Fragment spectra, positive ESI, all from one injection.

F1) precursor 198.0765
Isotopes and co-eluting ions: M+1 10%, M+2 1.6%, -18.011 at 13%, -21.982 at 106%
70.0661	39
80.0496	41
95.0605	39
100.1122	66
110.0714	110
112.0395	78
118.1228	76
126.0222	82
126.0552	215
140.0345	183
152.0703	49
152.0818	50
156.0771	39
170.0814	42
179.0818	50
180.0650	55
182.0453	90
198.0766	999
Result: Ion formula C9H12NO4+; adduct and structure open. RT 9.6 min. CE 53.
Annotated peaks: 198.0766: C9H12NO4+ precursor; 182.0453: C8H8NO4+ loss of CH4; 180.0650: C9H10NO3+ loss of H2O; 170.0814: C8H12NO3+ loss of CO; 152.0703: C8H10NO2+ loss of CH2O2; 140.0345: C6H6NO3+ loss of C3H6O; 126.0552: C6H8NO2+ loss of C3H4O2; 112.0395: C5H6NO2+ loss of C4H6O2; 80.0496: C5H6N+ loss of C4H6O4; 70.0661: C4H8N+ loss of C5H4O4

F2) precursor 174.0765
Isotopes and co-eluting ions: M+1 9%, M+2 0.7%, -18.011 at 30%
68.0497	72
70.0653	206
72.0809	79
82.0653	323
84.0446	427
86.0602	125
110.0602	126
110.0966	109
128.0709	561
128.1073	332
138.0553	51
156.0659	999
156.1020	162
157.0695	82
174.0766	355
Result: Likely formula C7H11NO4 ([M+H]+, ion C7H12NO4+). RT 9.6 min. CE 53.
Annotated peaks: 174.0766: C7H12NO4+ precursor; 156.0659: C7H10NO3+ loss of H2O; 138.0553: C7H8NO2+ loss of 2 H2O; 128.0709: C6H10NO2+ loss of CH2O2; 110.0602: C6H8NO+ loss of CH2O2 + H2O; 86.0602: C4H8NO+ loss of C3H4O3; 84.0446: C4H6NO+ loss of C3H6O3; 82.0653: C5H8N+ loss of C2H4O4; 72.0809: C4H10N+ loss of C3H2O4; 70.0653: C4H8N+ loss of C3H4O4; 68.0497: C4H6N+ loss of C3H6O4

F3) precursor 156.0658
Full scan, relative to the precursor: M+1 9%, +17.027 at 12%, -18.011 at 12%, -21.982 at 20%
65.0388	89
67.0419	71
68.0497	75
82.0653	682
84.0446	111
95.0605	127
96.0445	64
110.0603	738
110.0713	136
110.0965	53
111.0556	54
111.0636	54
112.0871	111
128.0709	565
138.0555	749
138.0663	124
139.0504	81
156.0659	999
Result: Ion formula C7H10NO3+; adduct and structure open. Co-elutes with F2, which gives this ion as a fragment: possibly formed in the source. RT 9.6 min. CE 53.
Annotated peaks: 156.0659: C7H10NO3+ precursor; 138.0555: C7H8NO2+ loss of H2O; 128.0709: C6H10NO2+ loss of CO; 110.0603: C6H8NO+ loss of CH2O2; 96.0445: C5H6NO+ loss of C2H4O2; 84.0446: C4H6NO+ loss of C3H4O2; 82.0653: C5H8N+ loss of C2H2O3; 68.0497: C4H6N+ loss of C3H4O3; 65.0388: C5H5+ loss of C2H5NO3

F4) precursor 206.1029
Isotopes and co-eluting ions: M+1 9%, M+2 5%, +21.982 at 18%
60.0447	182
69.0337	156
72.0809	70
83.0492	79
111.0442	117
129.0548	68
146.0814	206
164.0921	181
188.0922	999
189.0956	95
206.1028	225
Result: Ion formula C8H16NO5+; adduct and structure open. RT 9.6 min. CE 53.
Annotated peaks: 206.1028: C8H16NO5+ precursor; 188.0922: C8H14NO4+ loss of H2O; 164.0921: C6H14NO4+ loss of C2H2O; 146.0814: C6H12NO3+ loss of C2H4O2; 129.0548: C6H9O3+ loss of C2H7NO2; 111.0442: C6H7O2+ loss of C2H9NO3; 83.0492: C5H7O+ loss of C3H9NO4; 72.0809: C4H10N+ loss of C4H6O5; 69.0337: C4H5O+ loss of C4H11NO4; 60.0447: C2H6NO+ loss of C6H10O4
Candidates for C8H15NO5 [M+H]+, with the chance of each: 11% CC(=O)NCC1OC(CO)C(O)C1O; 10% 1-Deoxy-N-acetylglucosamine, CC(=O)NC1COC(CO)C(O)C1O; 3% CC(=O)NC1C(O)COC(CO)C1O; 76% something else

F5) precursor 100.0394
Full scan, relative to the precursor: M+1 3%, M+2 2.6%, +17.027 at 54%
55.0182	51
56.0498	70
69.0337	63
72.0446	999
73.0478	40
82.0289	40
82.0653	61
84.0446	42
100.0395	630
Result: Ion formula C4H6NO2+; adduct and structure open. RT 9.7 min. CE 53.
Annotated peaks: 100.0395: C4H6NO2+ precursor; 82.0289: C4H4NO+ loss of H2O; 72.0446: C3H6NO+ loss of CO; 56.0498: C3H6N+ loss of CO2; 55.0182: C3H3O+ loss of CH3NO

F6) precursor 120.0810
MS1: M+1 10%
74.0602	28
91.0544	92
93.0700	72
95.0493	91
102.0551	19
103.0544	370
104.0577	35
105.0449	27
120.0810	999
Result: Ion formula C8H10N+; adduct and structure open. May be an in-source fragment. RT 9.7 min. CE 53.
Annotated peaks: 120.0810: C8H10N+ precursor; 103.0544: C8H7+ loss of NH3; 93.0700: C7H9+ loss of HCN; 91.0544: C7H7+ loss of CH3N

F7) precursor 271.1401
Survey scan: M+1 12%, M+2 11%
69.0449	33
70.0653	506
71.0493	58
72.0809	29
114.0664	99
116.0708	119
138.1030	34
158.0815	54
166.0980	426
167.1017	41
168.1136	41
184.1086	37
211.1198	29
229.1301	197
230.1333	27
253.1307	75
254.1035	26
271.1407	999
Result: Likely formula C11H18N4O4 ([M+H]+, ion C11H19N4O4+). RT 9.8 min. CE 53.
Annotated peaks: 271.1407: C11H19N4O4+ precursor; 253.1307: C11H17N4O3+ loss of H2O; 229.1301: C9H17N4O3+ loss of C2H2O; 211.1198: C9H15N4O2+ loss of C2H4O2; 184.1086: C8H14N3O2+ loss of C3H5NO2; 168.1136: C8H14N3O+ loss of C3H5NO3; 166.0980: C8H12N3O+ loss of C3H7NO3; 158.0815: C7H12NO3+ loss of C4H7N3O; 138.1030: C7H12N3+ loss of C4H7NO4; 116.0708: C5H10NO2+ loss of C6H9N3O2; 114.0664: C4H8N3O+ loss of C7H11NO3; 72.0809: C4H10N+ loss of C7H9N3O4; 71.0493: C4H7O+; 70.0653: C4H8N+; 69.0449: C3H5N2+
Candidates for C11H18N4O4 [M+H]+, with the chance of each: 16% CC(=O)NC(CCCN=C1NC(=O)C(C)N1)C(=O)O (in silico); 84% something else

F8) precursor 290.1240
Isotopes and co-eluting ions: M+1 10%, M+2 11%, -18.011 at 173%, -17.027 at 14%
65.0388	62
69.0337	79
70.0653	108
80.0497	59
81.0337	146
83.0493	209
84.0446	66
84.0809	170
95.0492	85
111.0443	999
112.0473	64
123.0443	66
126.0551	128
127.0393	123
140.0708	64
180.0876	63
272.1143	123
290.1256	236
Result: Likely formula C12H19NO7 ([M+H]+, ion C12H20NO7+). RT 9.8 min. CE 53.
Annotated peaks: 290.1256: C12H20NO7+ precursor; 272.1143: C12H18NO6+ loss of H2O; 180.0876: C6H14NO5+ loss of C6H6O2; 140.0708: C7H10NO2+ loss of C5H10O5; 127.0393: C6H7O3+ loss of C6H13NO4; 126.0551: C6H8NO2+ loss of C6H12O5; 123.0443: C7H7O2+ loss of C5H13NO5; 111.0443: C6H7O2+ loss of C6H13NO5; 95.0492: C6H7O+ loss of C6H13NO6; 84.0809: C5H10N+; 84.0446: C4H6NO+; 83.0493: C5H7O+; 81.0337: C5H5O+; 80.0497: C5H6N+; 70.0653: C4H8N+; 69.0337: C4H5O+; 65.0388: C5H5+

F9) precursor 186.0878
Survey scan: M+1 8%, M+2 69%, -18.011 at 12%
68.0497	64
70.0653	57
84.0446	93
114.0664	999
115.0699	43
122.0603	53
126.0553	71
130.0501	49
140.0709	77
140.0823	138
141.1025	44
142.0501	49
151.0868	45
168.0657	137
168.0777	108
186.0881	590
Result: Likely formula C7H11N3O3 ([M+H]+, ion C7H12N3O3+). RT 9.8 min. CE 53.
Annotated peaks: 186.0881: C7H12N3O3+ precursor; 168.0777: C7H10N3O2+ loss of H2O; 142.0501: C6H8NO3+ loss of CH4N2; 140.0823: C6H10N3O+ loss of CH2O2; 130.0501: C5H8NO3+ loss of C2H4N2; 126.0553: C6H8NO2+ loss of CH4N2O; 114.0664: C4H8N3O+ loss of C3H4O2; 84.0446: C4H6NO+ loss of C3H6N2O2; 70.0653: C4H8N+ loss of C3H4N2O3; 68.0497: C4H6N+ loss of C3H6N2O3

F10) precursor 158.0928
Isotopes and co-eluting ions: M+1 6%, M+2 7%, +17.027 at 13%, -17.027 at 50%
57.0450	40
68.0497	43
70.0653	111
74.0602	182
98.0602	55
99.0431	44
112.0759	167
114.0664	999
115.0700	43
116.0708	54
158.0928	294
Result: Tentative composition C6H12N3O2+. RT 9.9 min. CE 53.
Annotated peaks: 158.0928: C6H12N3O2+ precursor; 114.0664: C4H8N3O+ loss of C2H4O; 98.0602: C5H8NO+ loss of CH4N2O; 74.0602: C3H8NO+ loss of C3H4N2O; 70.0653: C4H8N+ loss of C2H4N2O2; 68.0497: C4H6N+ loss of C2H6N2O2; 57.0450: C2H5N2+ loss of C4H7NO2

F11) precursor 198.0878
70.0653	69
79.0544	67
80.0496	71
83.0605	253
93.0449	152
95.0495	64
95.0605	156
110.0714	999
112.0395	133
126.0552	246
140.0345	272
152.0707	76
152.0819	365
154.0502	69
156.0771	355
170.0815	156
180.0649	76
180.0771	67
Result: Level 3: C8H11N3O3 | [M+H]+ | N-Acetylhistidine or isomer | c1nc[nH]c1CC(NC(C)=O)C(=O)O. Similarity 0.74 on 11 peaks. RT 9.9 min. CE 53.
Annotated peaks: 180.0771: C8H10N3O2+ loss of H2O; 156.0771: C6H10N3O2+ loss of C2H2O; 152.0819: C7H10N3O+ loss of CH2O2; 110.0714: C5H8N3+ loss of C3H4O3; 95.0605: C5H7N2+ loss of C3H5NO3; 93.0449: C5H5N2+ loss of C3H7NO3; 83.0605: C4H7N2+ loss of C4H5NO3

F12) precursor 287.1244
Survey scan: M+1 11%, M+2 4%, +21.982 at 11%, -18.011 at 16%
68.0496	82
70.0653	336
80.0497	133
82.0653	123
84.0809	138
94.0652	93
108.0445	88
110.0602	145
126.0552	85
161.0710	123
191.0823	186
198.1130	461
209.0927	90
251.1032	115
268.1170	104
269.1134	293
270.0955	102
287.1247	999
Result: Tentative composition C12H19N2O6+. RT 9.9 min. CE 53.
Annotated peaks: 287.1247: C12H19N2O6+ precursor; 269.1134: C12H17N2O5+ loss of H2O; 251.1032: C12H15N2O4+ loss of 2 H2O; 209.0927: C10H13N2O3+ loss of C2H6O3; 198.1130: C10H16NO3+ loss of C2H3NO3; 191.0823: C10H11N2O2+ loss of C2H8O4; 161.0710: C9H9N2O+ loss of C3H10O5; 126.0552: C6H8NO2+ loss of C6H11NO4; 110.0602: C6H8NO+ loss of C6H11NO5; 108.0445: C6H6NO+ loss of C6H13NO5; 94.0652: C6H8N+ loss of C6H11NO6; 84.0809: C5H10N+; 82.0653: C5H8N+; 80.0497: C5H6N+; 70.0653: C4H8N+; 68.0496: C4H6N+

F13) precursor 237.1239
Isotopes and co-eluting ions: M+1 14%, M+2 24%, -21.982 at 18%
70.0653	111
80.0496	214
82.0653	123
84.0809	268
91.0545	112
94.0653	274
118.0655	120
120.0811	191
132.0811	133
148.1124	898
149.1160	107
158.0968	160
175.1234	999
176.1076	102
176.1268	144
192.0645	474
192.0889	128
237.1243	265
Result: Ion formula C12H17N2O3+; adduct and structure open. RT 9.9 min. CE 53.
Annotated peaks: 237.1243: C12H17N2O3+ precursor; 192.0889: C10H12N2O2+•; 176.1076: C11H14NO+ loss of CH3NO2; 175.1234: C11H15N2+ loss of CH2O3; 158.0968: C11H12N+ loss of CH5NO3; 148.1124: C10H14N+ loss of C2H3NO3; 132.0811: C9H10N+ loss of C3H7NO3; 120.0811: C8H10N+ loss of C4H7NO3; 118.0655: C8H8N+ loss of C4H9NO3; 94.0653: C6H8N+ loss of C6H9NO3; 91.0545: C7H7+ loss of C5H10N2O3; 84.0809: C5H10N+ loss of C7H7NO3; 82.0653: C5H8N+ loss of C7H9NO3; 80.0496: C5H6N+ loss of C7H11NO3; 70.0653: C4H8N+ loss of C8H9NO3
Candidates for C12H18N2O4 [M+H-H2O]+, with the chance of each: 15% pyrraline, NC(CCCCn1c(C=O)ccc1CO)C(=O)O; 85% something else

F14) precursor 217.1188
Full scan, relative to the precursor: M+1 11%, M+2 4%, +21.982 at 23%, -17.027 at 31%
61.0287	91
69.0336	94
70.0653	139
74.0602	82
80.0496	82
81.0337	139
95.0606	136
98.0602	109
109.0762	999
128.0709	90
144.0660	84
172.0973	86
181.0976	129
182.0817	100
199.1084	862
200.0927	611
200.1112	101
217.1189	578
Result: Likely formula C9H16N2O4 ([M+H]+, ion C9H17N2O4+). RT 9.9 min. CE 53.
Annotated peaks: 217.1189: C9H17N2O4+ precursor; 200.0927: C9H14NO4+ loss of NH3; 199.1084: C9H15N2O3+ loss of H2O; 182.0817: C9H12NO3+ loss of H2O + NH3; 181.0976: C9H13N2O2+ loss of 2 H2O; 172.0973: C8H14NO3+ loss of CH3NO; 144.0660: C6H10NO3+ loss of C3H7NO; 128.0709: C6H10NO2+ loss of C3H7NO2; 109.0762: C6H9N2+ loss of C3H8O4; 98.0602: C5H8NO+ loss of C4H9NO3; 95.0606: C5H7N2+ loss of C4H10O4; 81.0337: C5H5O+ loss of C4H12N2O3; 80.0496: C5H6N+ loss of C4H11NO4; 74.0602: C3H8NO+ loss of C6H9NO3; 70.0653: C4H8N+ loss of C5H9NO4; 69.0336: C4H5O+ loss of C5H12N2O3; 61.0287: C2H5O2+ loss of C7H12N2O2

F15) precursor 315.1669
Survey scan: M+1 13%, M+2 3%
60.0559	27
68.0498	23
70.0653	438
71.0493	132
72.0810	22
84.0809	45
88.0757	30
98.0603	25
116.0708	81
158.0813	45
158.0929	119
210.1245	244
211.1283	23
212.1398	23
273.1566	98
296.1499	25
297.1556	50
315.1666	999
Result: Ion formula C13H23N4O5+; adduct and structure open. Class: Carboxylic acids and derivatives. RT 9.9 min. CE 53.
Annotated peaks: 315.1666: C13H23N4O5+ precursor; 297.1556: C13H21N4O4+ loss of H2O; 273.1566: C11H21N4O4+ loss of C2H2O; 212.1398: C10H18N3O2+ loss of C3H5NO3; 210.1245: C10H16N3O2+ loss of C3H7NO3; 158.0929: C6H12N3O2+ loss of C7H11NO3; 158.0813: C7H12NO3+ loss of C6H11N3O2; 116.0708: C5H10NO2+ loss of C8H13N3O3; 98.0603: C5H8NO+; 88.0757: C4H10NO+; 84.0809: C5H10N+; 72.0810: C4H10N+; 71.0493: C4H7O+; 70.0653: C4H8N+; 68.0498: C4H6N+

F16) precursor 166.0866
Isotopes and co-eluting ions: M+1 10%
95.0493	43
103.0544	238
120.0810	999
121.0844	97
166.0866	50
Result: Level 2: Phenylalanine | C9H11NO2 | [M+H]+ | NC(Cc1ccccc1)C(=O)O Stereochemistry is not determined. RT 9.9 min. CE 53.
Annotated peaks: 166.0866: C9H12NO2+ precursor; 120.0810: C8H10N+ loss of CH2O2; 103.0544: C8H7+ loss of CH5NO2

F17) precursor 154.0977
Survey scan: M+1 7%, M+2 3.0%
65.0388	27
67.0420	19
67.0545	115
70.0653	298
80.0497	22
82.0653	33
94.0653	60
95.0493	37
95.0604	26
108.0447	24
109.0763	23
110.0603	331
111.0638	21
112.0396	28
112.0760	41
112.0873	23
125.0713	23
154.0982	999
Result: Ion formula C7H12N3O+; adduct and structure open. RT 9.9 min. CE 53.
Annotated peaks: 154.0982: C7H12N3O+ precursor; 125.0713: C6H9N2O+ loss of CH3N; 112.0873: C5H10N3+ loss of C2H2O; 112.0760: C6H10NO+ loss of CH2N2; 110.0603: C6H8NO+ loss of CH4N2; 109.0763: C6H9N2+ loss of CH3NO; 108.0447: C6H6NO+ loss of CH6N2; 95.0604: C5H7N2+ loss of C2H5NO; 95.0493: C6H7O+ loss of CH5N3; 94.0653: C6H8N+ loss of CH4N2O; 82.0653: C5H8N+ loss of C2H4N2O; 80.0497: C5H6N+ loss of C2H6N2O; 70.0653: C4H8N+ loss of C3H4N2O; 67.0545: C5H7+ loss of C2H5N3O; 65.0388: C5H5+ loss of C2H7N3O

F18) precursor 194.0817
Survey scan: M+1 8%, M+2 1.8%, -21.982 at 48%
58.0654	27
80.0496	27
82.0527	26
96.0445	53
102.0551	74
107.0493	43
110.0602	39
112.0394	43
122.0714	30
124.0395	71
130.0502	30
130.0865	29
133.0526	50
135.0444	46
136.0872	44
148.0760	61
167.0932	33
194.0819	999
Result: Tentative composition C10H12NO3+. RT 10.0 min. CE 53.
Annotated peaks: 194.0819: C10H12NO3+ precursor; 148.0760: C9H10NO+ loss of CH2O2; 135.0444: C8H7O2+ loss of C2H5NO; 133.0526: C8H7NO+•; 130.0502: C5H8NO3+ loss of C5H4; 124.0395: C6H6NO2+ loss of C4H6O; 112.0394: C5H6NO2+ loss of C5H6O; 110.0602: C6H8NO+ loss of C4H4O2; 107.0493: C7H7O+ loss of C3H5NO2; 102.0551: C4H8NO2+ loss of C6H4O; 96.0445: C5H6NO+ loss of C5H6O2; 80.0496: C5H6N+ loss of C5H6O3; 58.0654: C3H8N+ loss of C7H4O3

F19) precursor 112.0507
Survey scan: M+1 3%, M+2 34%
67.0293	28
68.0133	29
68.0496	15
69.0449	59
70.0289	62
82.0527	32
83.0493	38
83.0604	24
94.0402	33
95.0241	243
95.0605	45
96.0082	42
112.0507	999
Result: Ion formula C4H6N3O+; adduct and structure open. RT 10.0 min. CE 53.
Annotated peaks: 112.0507: C4H6N3O+ precursor; 95.0241: C4H3N2O+ loss of NH3; 94.0402: C4H4N3+ loss of H2O; 70.0289: C3H4NO+ loss of CH2N2; 69.0449: C3H5N2+ loss of HNCO; 68.0133: C3H2NO+ loss of CH4N2; 67.0293: C3H3N2+ loss of CH3NO

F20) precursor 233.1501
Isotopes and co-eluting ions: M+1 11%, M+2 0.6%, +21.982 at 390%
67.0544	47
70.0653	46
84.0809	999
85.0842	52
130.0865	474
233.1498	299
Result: Likely formula C10H20N2O4 ([M+H]+, ion C10H21N2O4+). RT 10.0 min. CE 53.
Annotated peaks: 233.1498: C10H21N2O4+ precursor; 130.0865: C6H12NO2+ loss of C4H9NO2; 84.0809: C5H10N+ loss of C5H11NO4; 70.0653: C4H8N+ loss of C6H13NO4; 67.0544: C5H7+ loss of C5H14N2O4

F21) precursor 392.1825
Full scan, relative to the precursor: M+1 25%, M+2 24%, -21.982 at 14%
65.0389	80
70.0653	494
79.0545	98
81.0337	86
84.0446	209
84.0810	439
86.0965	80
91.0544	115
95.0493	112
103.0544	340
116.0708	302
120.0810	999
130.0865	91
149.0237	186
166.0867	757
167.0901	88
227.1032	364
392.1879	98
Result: Likely formula C19H25N3O6 ([M+H]+, ion C19H26N3O6+). RT 10.0 min. CE 53.
Annotated peaks: 227.1032: C10H15N2O4+ loss of C9H11NO2; 166.0867: C9H12NO2+; 149.0237: C8H5O3+; 130.0865: C6H12NO2+; 120.0810: C8H10N+; 116.0708: C5H10NO2+; 103.0544: C8H7+; 95.0493: C6H7O+; 91.0544: C7H7+; 86.0965: C5H12N+; 84.0810: C5H10N+; 84.0446: C4H6NO+; 81.0337: C5H5O+; 79.0545: C6H7+; 70.0653: C4H8N+; 65.0389: C5H5+
Candidates for C19H25N3O6 [M+H]+, with the chance of each: 10% Glu-Phe-Pro, NC(CCC(=O)O)C(=O)NC(Cc1ccccc1)C(=O)N1CCCC1C(=O)O; 90% something else

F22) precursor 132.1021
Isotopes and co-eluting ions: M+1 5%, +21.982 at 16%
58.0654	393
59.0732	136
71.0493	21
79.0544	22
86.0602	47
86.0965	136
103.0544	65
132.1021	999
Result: Ion formula C6H14NO2+; adduct and structure open. May be an in-source fragment. RT 10.0 min. CE 53.
Annotated peaks: 132.1021: C6H14NO2+ precursor; 86.0965: C5H12N+ loss of CH2O2; 86.0602: C4H8NO+ loss of C2H6O; 79.0544: C6H7+ loss of 2 H2O + NH3; 71.0493: C4H7O+ loss of C2H7NO; 58.0654: C3H8N+ loss of C3H6O2

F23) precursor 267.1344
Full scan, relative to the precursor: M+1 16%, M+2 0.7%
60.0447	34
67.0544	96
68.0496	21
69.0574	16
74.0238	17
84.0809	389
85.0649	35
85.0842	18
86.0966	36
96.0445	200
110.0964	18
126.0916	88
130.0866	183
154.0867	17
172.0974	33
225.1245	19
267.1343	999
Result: Likely formula C13H18N2O4 ([M+H]+, ion C13H19N2O4+). RT 10.0 min. CE 53.
Annotated peaks: 267.1343: C13H19N2O4+ precursor; 225.1245: C11H17N2O3+ loss of C2H2O; 172.0974: C8H14NO3+ loss of C5H5NO; 154.0867: C8H12NO2+ loss of C5H7NO2; 130.0866: C6H12NO2+ loss of C7H7NO2; 126.0916: C7H12NO+ loss of C6H7NO3; 110.0964: C7H12N+ loss of C6H7NO4; 96.0445: C5H6NO+ loss of C8H13NO3; 86.0966: C5H12N+ loss of C8H7NO4; 85.0649: C5H9O+ loss of C8H10N2O3; 84.0809: C5H10N+ loss of C8H9NO4; 74.0238: C2H4NO2+ loss of C11H15NO2; 68.0496: C4H6N+ loss of C9H13NO4; 67.0544: C5H7+; 60.0447: C2H6NO+
Candidates for C13H18N2O4 [M+H]+, with the chance of each: 12% CC(=O)NC(CCCCn1ccc(=O)cc1)C(=O)O (in silico); 3% CC(=O)NC(CCCC[n+]1cccc(O)c1)C(=O)[O-] (in silico); 85% something else

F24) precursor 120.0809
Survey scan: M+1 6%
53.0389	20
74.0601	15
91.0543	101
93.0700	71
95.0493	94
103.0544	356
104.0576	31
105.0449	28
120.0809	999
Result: Ion formula C8H10N+; adduct and structure open. May be an in-source fragment. RT 10.1 min. CE 53.
Annotated peaks: 120.0809: C8H10N+ precursor; 103.0544: C8H7+ loss of NH3; 93.0700: C7H9+ loss of HCN; 91.0543: C7H7+ loss of CH3N; 53.0389: C4H5+ loss of C4H5N

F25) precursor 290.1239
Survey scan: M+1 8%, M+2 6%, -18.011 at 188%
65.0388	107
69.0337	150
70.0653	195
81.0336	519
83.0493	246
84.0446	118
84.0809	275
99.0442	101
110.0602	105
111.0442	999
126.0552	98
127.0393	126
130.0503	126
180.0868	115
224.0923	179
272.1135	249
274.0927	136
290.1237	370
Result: Likely formula C12H19NO7 ([M+H]+, ion C12H20NO7+). RT 10.1 min. CE 53.
Annotated peaks: 290.1237: C12H20NO7+ precursor; 274.0927: C11H16NO7+ loss of CH4; 272.1135: C12H18NO6+ loss of H2O; 224.0923: C11H14NO4+ loss of CH6O3; 180.0868: C6H14NO5+ loss of C6H6O2; 130.0503: C5H8NO3+ loss of C7H12O4; 127.0393: C6H7O3+ loss of C6H13NO4; 126.0552: C6H8NO2+ loss of C6H12O5; 111.0442: C6H7O2+ loss of C6H13NO5; 110.0602: C6H8NO+ loss of C6H12O6; 99.0442: C5H7O2+ loss of C7H13NO5; 84.0809: C5H10N+; 84.0446: C4H6NO+; 83.0493: C5H7O+; 81.0336: C5H5O+; 70.0653: C4H8N+; 69.0337: C4H5O+; 65.0388: C5H5+

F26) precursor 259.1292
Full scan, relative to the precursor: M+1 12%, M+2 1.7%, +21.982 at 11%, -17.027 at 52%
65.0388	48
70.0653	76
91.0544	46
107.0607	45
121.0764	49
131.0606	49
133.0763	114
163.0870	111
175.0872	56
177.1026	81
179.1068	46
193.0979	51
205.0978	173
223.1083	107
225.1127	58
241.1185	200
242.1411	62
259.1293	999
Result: Likely formula C11H18N2O5 ([M+H]+, ion C11H19N2O5+). RT 10.2 min. CE 53.
Annotated peaks: 259.1293: C11H19N2O5+ precursor; 241.1185: C11H17N2O4+ loss of H2O; 223.1083: C11H15N2O3+ loss of 2 H2O; 205.0978: C11H13N2O2+ loss of 3 H2O; 193.0979: C10H13N2O2+ loss of CH6O3; 177.1026: C10H13N2O+ loss of CH6O4; 175.0872: C10H11N2O+ loss of CH8O4; 163.0870: C9H11N2O+ loss of C2H8O4; 133.0763: C8H9N2+ loss of C3H10O5; 131.0606: C8H7N2+ loss of C3H12O5; 121.0764: C7H9N2+ loss of C4H10O5; 107.0607: C6H7N2+ loss of C5H12O5; 91.0544: C7H7+ loss of C4H12N2O5; 70.0653: C4H8N+ loss of C7H11NO5; 65.0388: C5H5+ loss of C6H14N2O5
Candidates for C11H18N2O5 [M+H]+, with the chance of each: 9% 4-[5-(2,3-dihydroxypropyl)pyrazin-2-yl]butane-1,2,3-triol, OCC(O)Cc1cnc(CC(O)C(O)CO)cn1; 8% 4-[6-(2,3-dihydroxypropyl)pyrazin-2-yl]butane-1,2,3-triol, OCC(O)Cc1cncc(CC(O)C(O)CO)n1; 83% something else

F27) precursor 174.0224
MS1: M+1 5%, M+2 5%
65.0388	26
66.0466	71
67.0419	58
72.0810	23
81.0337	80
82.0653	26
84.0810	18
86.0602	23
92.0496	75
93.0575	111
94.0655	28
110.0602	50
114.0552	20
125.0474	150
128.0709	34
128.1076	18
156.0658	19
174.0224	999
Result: Ion formula C6H8NO3S+; adduct and structure open. RT 10.2 min. CE 53.
Annotated peaks: 174.0224: C6H8NO3S+ precursor; 125.0474: C6H7NO2+•; 114.0552: C5H8NO2+ loss of COS; 110.0602: C6H8NO+ loss of O2S; 94.0655: C6H8N+ loss of SO3; 93.0575: C6H7N+•; 92.0496: C6H6N+ loss of H2O3S; 86.0602: C4H8NO+ loss of C2O2S; 82.0653: C5H8N+ loss of CO3S; 81.0337: C5H5O+ loss of CH3NO2S; 65.0388: C5H5+ loss of CH3NO3S

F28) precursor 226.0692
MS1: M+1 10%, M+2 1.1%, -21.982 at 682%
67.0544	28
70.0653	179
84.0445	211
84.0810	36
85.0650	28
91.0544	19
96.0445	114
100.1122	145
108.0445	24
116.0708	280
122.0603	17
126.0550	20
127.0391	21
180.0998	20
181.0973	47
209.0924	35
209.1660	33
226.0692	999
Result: Likely formula C8H13NO5 ([M+Na]+, ion C8H13NNaO5+). This ion alone may not settle the call. RT 10.2 min. CE 53.
Annotated peaks: 226.0692: C8H13NNaO5+ precursor; 127.0391: C6H7O3+ loss of C2H6NNaO2; 126.0550: C6H8NO2+ loss of C2H5NaO3; 122.0603: C7H8NO+ loss of CH5NaO4; 116.0708: C5H10NO2+ loss of C3H3NaO3; 108.0445: C6H6NO+ loss of C2H7NaO4; 96.0445: C5H6NO+ loss of C3H7NaO4; 91.0544: C7H7+ loss of CH6NNaO5; 85.0650: C5H9O+ loss of C3H4NNaO4; 84.0810: C5H10N+ loss of C3H3NaO5; 84.0445: C4H6NO+ loss of C4H7NaO4; 70.0653: C4H8N+ loss of C4H5NaO5; 67.0544: C5H7+ loss of C3H6NNaO5

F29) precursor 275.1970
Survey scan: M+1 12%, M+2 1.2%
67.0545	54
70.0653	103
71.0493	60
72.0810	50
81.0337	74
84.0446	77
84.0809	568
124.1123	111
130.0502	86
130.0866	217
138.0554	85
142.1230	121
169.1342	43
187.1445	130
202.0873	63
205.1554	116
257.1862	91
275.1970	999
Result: Likely formula C13H26N2O4 ([M+H]+, ion C13H27N2O4+). RT 10.2 min. CE 53.
Annotated peaks: 275.1970: C13H27N2O4+ precursor; 257.1862: C13H25N2O3+ loss of H2O; 205.1554: C9H21N2O3+ loss of C4H6O; 187.1445: C9H19N2O2+ loss of C4H8O2; 169.1342: C9H17N2O+ loss of C4H10O3; 142.1230: C8H16NO+ loss of C5H11NO3; 138.0554: C7H8NO2+ loss of C6H19NO2; 130.0866: C6H12NO2+ loss of C7H15NO2; 130.0502: C5H8NO3+ loss of C8H19NO; 124.1123: C8H14N+ loss of C5H13NO4; 84.0809: C5H10N+ loss of C8H17NO4; 84.0446: C4H6NO+ loss of C9H21NO3; 81.0337: C5H5O+ loss of C8H22N2O3; 72.0810: C4H10N+; 71.0493: C4H7O+; 70.0653: C4H8N+; 67.0545: C5H7+

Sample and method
Study organism: Mus musculus
Instrument: Thermo Q Exactive Orbitrap
Run details: chromatography: HILIC; Merck SeQuant ZIC-pHILIC (150 x 2.1mm,5um); material: Feces
Study: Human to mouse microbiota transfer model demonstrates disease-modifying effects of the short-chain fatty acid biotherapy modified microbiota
